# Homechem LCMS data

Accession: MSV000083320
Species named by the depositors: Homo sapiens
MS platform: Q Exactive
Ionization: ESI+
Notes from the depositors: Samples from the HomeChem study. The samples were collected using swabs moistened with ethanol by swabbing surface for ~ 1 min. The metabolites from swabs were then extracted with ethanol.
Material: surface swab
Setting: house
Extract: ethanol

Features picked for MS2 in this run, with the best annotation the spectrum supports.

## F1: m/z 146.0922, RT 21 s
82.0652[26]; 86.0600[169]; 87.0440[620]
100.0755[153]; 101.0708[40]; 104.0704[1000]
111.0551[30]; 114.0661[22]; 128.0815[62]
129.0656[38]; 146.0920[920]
Likely formula C5H11N3O2 ([M+H]+, ion C5H12N3O2+). Class: Carboxylic acids and derivatives.
Chance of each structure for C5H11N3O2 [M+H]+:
  4-guanidinobutanoic acid, NC(N)=NCCCC(=O)O 22%
  something else 78%
Assigned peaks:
  86.0600 = C4H8NO+ (CH4N2O lost)
  87.0440 = C4H7O2+ (CH5N3 lost)
  104.0704 = C4H10NO2+ (CH2N2 lost)
  128.0815 = C5H10N3O+ (H2O lost)
  146.0920 = C5H12N3O2+ (precursor)

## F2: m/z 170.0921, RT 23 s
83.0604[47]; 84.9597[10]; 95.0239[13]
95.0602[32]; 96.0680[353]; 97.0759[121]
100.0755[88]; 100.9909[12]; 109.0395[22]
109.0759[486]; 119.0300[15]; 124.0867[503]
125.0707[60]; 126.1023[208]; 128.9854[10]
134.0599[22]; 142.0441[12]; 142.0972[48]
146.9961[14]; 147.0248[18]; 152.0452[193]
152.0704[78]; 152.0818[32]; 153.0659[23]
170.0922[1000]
Tentative: 3-methylhistidine (C7H11N3O2, [M+H]+), Cn1cncc1CC(N)C(=O)O, or a close isomer. The isomer 1-Methyl-L-histidine (Cn1cnc(CC(N)C(=O)O)c1) fits about as well. (Organic acids and derivatives / Carboxylic acids and derivatives).
Assigned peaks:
  83.0604 = C4H7N2+ (C3H5NO2 lost)
  95.0602 = C5H7N2+ (C2H5NO2 lost)
  97.0759 = C5H9N2+ (C2H3NO2 lost)
  109.0759 = C6H9N2+ (CH3NO2 lost)
  124.0867 = C6H10N3+ (CH2O2 lost)
  125.0707 = C6H9N2O+ (CH3NO lost)
  126.1023 = C6H12N3+ (CO2 lost)
  153.0659 = C7H9N2O2+ (NH3 lost)
  170.0922 = C7H12N3O2+ (precursor)

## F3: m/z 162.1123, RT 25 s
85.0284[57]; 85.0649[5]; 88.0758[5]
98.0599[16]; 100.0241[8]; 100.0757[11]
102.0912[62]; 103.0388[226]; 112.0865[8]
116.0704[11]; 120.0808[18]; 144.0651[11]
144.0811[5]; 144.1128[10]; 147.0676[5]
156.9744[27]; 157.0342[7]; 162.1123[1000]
The ion is C7H16NO3+. Class: Organonitrogen compounds.
Assigned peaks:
  85.0284 = C4H5O2+ (C3H11NO lost)
  98.0599 = C5H8NO+ (C2H8O2 lost)
  100.0757 = C5H10NO+ (C2H6O2 lost)
  102.0912 = C5H12NO+ (C2H4O2 lost)
  103.0388 = C4H7O3+ (C3H9N lost)
  116.0704 = C5H10NO2+ (C2H6O lost)
  162.1123 = C7H16NO3+ (precursor)

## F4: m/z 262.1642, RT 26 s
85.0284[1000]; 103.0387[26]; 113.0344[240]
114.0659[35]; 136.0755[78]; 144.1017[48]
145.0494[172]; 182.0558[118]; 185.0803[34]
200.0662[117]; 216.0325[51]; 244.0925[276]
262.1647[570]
CAR 5:0;O, C12H23NO5, [M+H]+; acylcarnitine by its class-specific fragments.
Assigned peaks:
  85.0284 = C4H5O2+
  136.0755 = C8H10NO+
  144.1017 = C7H14NO2+
  145.0494 = C6H9O4+
  262.1647 = C12H24NO5+ (precursor)

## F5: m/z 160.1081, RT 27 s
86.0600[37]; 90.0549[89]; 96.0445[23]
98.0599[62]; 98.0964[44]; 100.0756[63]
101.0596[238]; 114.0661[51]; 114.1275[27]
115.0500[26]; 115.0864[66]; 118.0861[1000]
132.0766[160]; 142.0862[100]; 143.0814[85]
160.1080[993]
Likely formula C6H13N3O2 ([M+H]+, ion C6H14N3O2+). Class: Carboxylic acids and derivatives.
Chance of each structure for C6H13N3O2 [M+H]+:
  ethyl 2-[carbamimidoyl(methyl)amino]acetate, CCOC(=O)CN(C)C(=N)N 49%
  something else 51%
Assigned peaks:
  90.0549 = C3H8NO2+ (C3H6N2 lost)
  98.0599 = C5H8NO+ (CH6N2O lost)
  100.0756 = C5H10NO+ (CH4N2O lost)
  101.0596 = C5H9O2+ (CH5N3 lost)
  114.0661 = C4H8N3O+ (C2H6O lost)
  115.0864 = C5H11N2O+ (CH3NO lost)
  118.0861 = C5H12NO2+ (CH2N2 lost)
  132.0766 = C4H10N3O2+ (C2H4 lost)
  143.0814 = C6H11N2O2+ (NH3 lost)
  160.1080 = C6H14N3O2+ (precursor)

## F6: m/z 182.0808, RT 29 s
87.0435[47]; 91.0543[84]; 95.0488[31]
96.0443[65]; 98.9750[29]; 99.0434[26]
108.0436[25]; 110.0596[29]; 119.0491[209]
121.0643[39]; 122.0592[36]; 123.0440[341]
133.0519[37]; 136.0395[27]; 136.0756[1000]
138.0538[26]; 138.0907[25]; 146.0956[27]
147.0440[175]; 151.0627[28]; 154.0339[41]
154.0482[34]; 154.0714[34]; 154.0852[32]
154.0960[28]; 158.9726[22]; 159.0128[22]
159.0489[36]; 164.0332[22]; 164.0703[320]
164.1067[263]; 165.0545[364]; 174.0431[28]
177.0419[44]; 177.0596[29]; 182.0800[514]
Likely formula C9H11NO3 ([M+H]+, ion C9H12NO3+).
Chance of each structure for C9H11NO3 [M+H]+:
  Tyrosine, NC(Cc1ccc(O)cc1)C(=O)O 11%
  2-[(2-hydroxyphenyl)methylamino]acetic acid, O=C(O)CNCc1ccccc1O 5%
  something else 84%
Assigned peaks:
  87.0435 = C4H7O2+ (C5H5NO lost)
  91.0543 = C7H7+ (C2H5NO3 lost)
  96.0443 = C5H6NO+ (C4H6O2 lost)
  119.0491 = C8H7O+ (CH5NO2 lost)
  123.0440 = C7H7O2+ (C2H5NO lost)
  136.0756 = C8H10NO+ (CH2O2 lost)
  147.0440 = C9H7O2+ (H2O + NH3 lost)
  164.0703 = C9H10NO2+ (H2O lost)
  165.0545 = C9H9O3+ (NH3 lost)
  182.0800 = C9H12NO3+ (precursor)

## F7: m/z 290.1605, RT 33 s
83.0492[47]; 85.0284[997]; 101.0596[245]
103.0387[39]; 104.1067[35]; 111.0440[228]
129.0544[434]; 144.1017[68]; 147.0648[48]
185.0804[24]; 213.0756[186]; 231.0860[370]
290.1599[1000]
The ion is C13H24NO6+. Class: Fatty Acyls.
Assigned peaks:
  83.0492 = C5H7O+
  85.0284 = C4H5O2+
  101.0596 = C5H9O2+
  111.0440 = C6H7O2+
  129.0544 = C6H9O3+
  144.1017 = C7H14NO2+
  147.0648 = C6H11O4+
  213.0756 = C10H13O5+ (C3H11NO lost)
  231.0860 = C10H15O6+ (C3H9N lost)
  290.1599 = C13H24NO6+ (precursor)

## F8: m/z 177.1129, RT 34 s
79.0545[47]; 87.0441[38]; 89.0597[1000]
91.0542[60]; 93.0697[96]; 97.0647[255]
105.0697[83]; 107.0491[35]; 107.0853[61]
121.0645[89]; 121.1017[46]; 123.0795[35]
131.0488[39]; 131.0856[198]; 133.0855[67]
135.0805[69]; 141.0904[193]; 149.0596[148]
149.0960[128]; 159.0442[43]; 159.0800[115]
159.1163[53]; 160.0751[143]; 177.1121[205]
The ion is C8H17O4+.
Assigned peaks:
  79.0545 = C6H7+ (C2H10O4 lost)
  89.0597 = C4H9O2+ (C4H8O2 lost)
  91.0542 = C7H7+ (CH10O4 lost)
  93.0697 = C7H9+ (CH8O4 lost)
  97.0647 = C6H9O+ (C2H8O3 lost)
  105.0697 = C8H9+ (H8O4 lost)
  133.0855 = C6H13O3+ (C2H4O lost)
  141.0904 = C8H13O2+ (2 H2O lost)
  177.1121 = C8H17O4+ (precursor)

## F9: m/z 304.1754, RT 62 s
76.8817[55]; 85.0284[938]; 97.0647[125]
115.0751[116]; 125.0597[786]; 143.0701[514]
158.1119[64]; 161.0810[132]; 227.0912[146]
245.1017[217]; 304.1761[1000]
The ion is C14H26NO6+. Class: Fatty Acyls.
Assigned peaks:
  85.0284 = C4H5O2+
  97.0647 = C6H9O+
  115.0751 = C6H11O2+
  125.0597 = C7H9O2+
  143.0701 = C7H11O3+
  161.0810 = C7H13O4+
  227.0912 = C11H15O5+ (C3H11NO lost)
  245.1017 = C11H17O6+ (C3H9N lost)
  304.1761 = C14H26NO6+ (precursor)

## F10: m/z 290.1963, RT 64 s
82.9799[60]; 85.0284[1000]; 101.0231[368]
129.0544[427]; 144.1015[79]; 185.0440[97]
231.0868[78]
[M+H]+ of CAR 7:0;O, C14H27NO5 (rule-based lipid annotation). Only the carbons, unsaturation and extra oxygens of the chain are known.
Assigned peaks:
  85.0284 = C4H5O2+
  101.0231 = C4H5O3+
  129.0544 = C6H9O3+
  144.1015 = C7H14NO2+

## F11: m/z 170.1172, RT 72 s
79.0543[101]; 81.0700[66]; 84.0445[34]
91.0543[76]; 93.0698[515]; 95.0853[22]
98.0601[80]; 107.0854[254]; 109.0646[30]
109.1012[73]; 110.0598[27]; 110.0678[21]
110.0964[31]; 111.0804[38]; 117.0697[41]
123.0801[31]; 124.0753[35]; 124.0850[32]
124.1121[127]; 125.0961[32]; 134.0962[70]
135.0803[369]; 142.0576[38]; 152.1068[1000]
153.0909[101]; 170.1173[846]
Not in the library, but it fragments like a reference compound (NCC1(CC(=O)O)CC2CCC2C1) offset by -14.0157 = -CH2. (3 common, 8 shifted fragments) So [M+H]+ of C9H15NO2. Treat the relationship as a lead only.
Assigned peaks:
  79.0543 = C6H7+ (C3H9NO2 lost)
  81.0700 = C6H9+ (C3H7NO2 lost)
  91.0543 = C7H7+ (C2H9NO2 lost)
  93.0698 = C7H9+ (C2H7NO2 lost)
  107.0854 = C8H11+ (CH5NO2 lost)
  109.0646 = C7H9O+ (C2H7NO lost)
  111.0804 = C7H11O+ (C2H5NO lost)
  117.0697 = C9H9+ (2 H2O + NH3 lost)
  125.0961 = C8H13O+ (CH3NO lost)
  134.0962 = C9H12N+ (2 H2O lost)
  135.0803 = C9H11O+ (H2O + NH3 lost)
  152.1068 = C9H14NO+ (H2O lost)
  153.0909 = C9H13O2+ (NH3 lost)
  170.1173 = C9H16NO2+ (precursor)

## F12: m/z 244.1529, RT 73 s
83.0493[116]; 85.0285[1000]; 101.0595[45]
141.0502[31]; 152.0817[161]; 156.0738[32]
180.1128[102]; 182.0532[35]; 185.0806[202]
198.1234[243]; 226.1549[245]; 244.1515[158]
acylcarnitine; CAR 5:1; C12H21NO4; [M+H]+.
Assigned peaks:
  83.0493 = C5H7O+
  85.0285 = C4H5O2+
  101.0595 = C5H9O2+
  185.0806 = C9H13O4+ (C3H9N lost)
  244.1515 = C12H22NO4+ (precursor)

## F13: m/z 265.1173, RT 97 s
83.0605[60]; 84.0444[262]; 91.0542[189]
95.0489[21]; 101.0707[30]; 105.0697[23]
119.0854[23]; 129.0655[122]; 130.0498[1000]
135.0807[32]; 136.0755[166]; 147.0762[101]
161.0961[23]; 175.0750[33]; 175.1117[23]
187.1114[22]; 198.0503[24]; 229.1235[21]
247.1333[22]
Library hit: Phenylacetylglutamine; C13H16N2O4; [M+H]+; C(=O)(O)C(CCC(N)=O)NC(=O)Cc1ccccc1. Compound class: Organic acids and derivatives > Carboxylic acids and derivatives.
Assigned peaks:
  83.0605 = C4H7N2+
  84.0444 = C4H6NO+
  91.0542 = C7H7+ benzyl/tropylium
  101.0707 = C4H9N2O+
  129.0655 = C5H9N2O2+
  130.0498 = C5H8NO3+ (*C(CCC(N)=O)C(=O)O)
  136.0755 = C8H10NO+ (*NC(=O)Cc1ccccc1)
  147.0762 = C5H11N2O3+ (*NC(CCC(N)=O)C(=O)O)

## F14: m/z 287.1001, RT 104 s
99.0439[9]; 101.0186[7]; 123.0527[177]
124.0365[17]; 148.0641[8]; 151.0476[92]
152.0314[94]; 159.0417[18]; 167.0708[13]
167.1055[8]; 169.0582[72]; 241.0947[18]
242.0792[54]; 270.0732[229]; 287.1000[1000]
C13H16N2O4, seen as [M+Na]+. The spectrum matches Phenylacetylglutamine, C(=O)(O)C(CCC(N)=O)NC(=O)Cc1ccccc1 (MSI level 2). No standard was run, so an isomer is possible. Belongs to Organic acids and derivatives > Carboxylic acids and derivatives.
Assigned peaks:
  123.0527 = C4H8N2NaO+
  151.0476 = C5H8N2NaO2+
  152.0314 = C5H7NNaO3+
  169.0582 = C5H10N2NaO3+
  270.0732 = C13H13NNaO4+ (NH3 lost)
  287.1000 = C13H16N2NaO4+ (precursor)

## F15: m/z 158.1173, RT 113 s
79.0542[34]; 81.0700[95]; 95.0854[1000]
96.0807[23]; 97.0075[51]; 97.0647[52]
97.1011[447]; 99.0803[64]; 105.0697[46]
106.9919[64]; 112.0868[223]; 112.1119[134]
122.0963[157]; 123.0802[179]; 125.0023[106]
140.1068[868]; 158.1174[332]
The ion is C8H16NO2+.
Assigned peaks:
  81.0700 = C6H9+ (C2H7NO2 lost)
  95.0854 = C7H11+ (CH5NO2 lost)
  97.0647 = C6H9O+ (C2H7NO lost)
  97.1011 = C7H13+ (CH3NO2 lost)
  99.0803 = C6H11O+ (C2H5NO lost)
  105.0697 = C8H9+ (2 H2O + NH3 lost)
  112.1119 = C7H14N+ (CH2O2 lost)
  122.0963 = C8H12N+ (2 H2O lost)
  123.0802 = C8H11O+ (H2O + NH3 lost)
  140.1068 = C8H14NO+ (H2O lost)
  158.1174 = C8H16NO2+ (precursor)

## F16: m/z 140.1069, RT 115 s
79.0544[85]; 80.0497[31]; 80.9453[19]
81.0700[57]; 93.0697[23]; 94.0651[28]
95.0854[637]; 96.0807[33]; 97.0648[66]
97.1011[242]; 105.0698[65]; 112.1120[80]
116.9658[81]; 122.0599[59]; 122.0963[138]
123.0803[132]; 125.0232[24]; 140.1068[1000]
The ion is C8H14NO+.
Assigned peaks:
  79.0544 = C6H7+ (C2H7NO lost)
  80.0497 = C5H6N+ (C3H8O lost)
  81.0700 = C6H9+ (C2H5NO lost)
  94.0651 = C6H8N+ (C2H6O lost)
  95.0854 = C7H11+ (CH3NO lost)
  96.0807 = C6H10N+ (C2H4O lost)
  97.0648 = C6H9O+ (C2H5N lost)
  97.1011 = C7H13+ (HNCO lost)
  105.0698 = C8H9+ (H2O + NH3 lost)
  112.1120 = C7H14N+ (CO lost)
  122.0963 = C8H12N+ (H2O lost)
  123.0803 = C8H11O+ (NH3 lost)
  140.1068 = C8H14NO+ (precursor)

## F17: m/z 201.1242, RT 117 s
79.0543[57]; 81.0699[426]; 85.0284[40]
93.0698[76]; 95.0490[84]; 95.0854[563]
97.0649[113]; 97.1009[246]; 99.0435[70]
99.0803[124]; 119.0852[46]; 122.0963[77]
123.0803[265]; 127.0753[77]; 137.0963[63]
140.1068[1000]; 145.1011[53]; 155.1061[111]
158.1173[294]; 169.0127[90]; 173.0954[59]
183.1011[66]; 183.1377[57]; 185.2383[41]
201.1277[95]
The ion is C9H17N2O3+.
Assigned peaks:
  79.0543 = C6H7+
  81.0699 = C6H9+
  85.0284 = C4H5O2+
  93.0698 = C7H9+
  95.0490 = C6H7O+
  95.0854 = C7H11+
  97.0649 = C6H9O+
  97.1009 = C7H13+
  99.0435 = C5H7O2+
  99.0803 = C6H11O+
  122.0963 = C8H12N+ (CH5NO3 lost)
  123.0803 = C8H11O+ (CH6N2O2 lost)
  127.0753 = C7H11O2+ (C2H6N2O lost)
  140.1068 = C8H14NO+ (CH3NO2 lost)
  158.1173 = C8H16NO2+ (HNCO lost)

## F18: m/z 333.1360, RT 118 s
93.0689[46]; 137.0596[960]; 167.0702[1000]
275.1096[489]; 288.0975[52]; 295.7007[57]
No annotation.
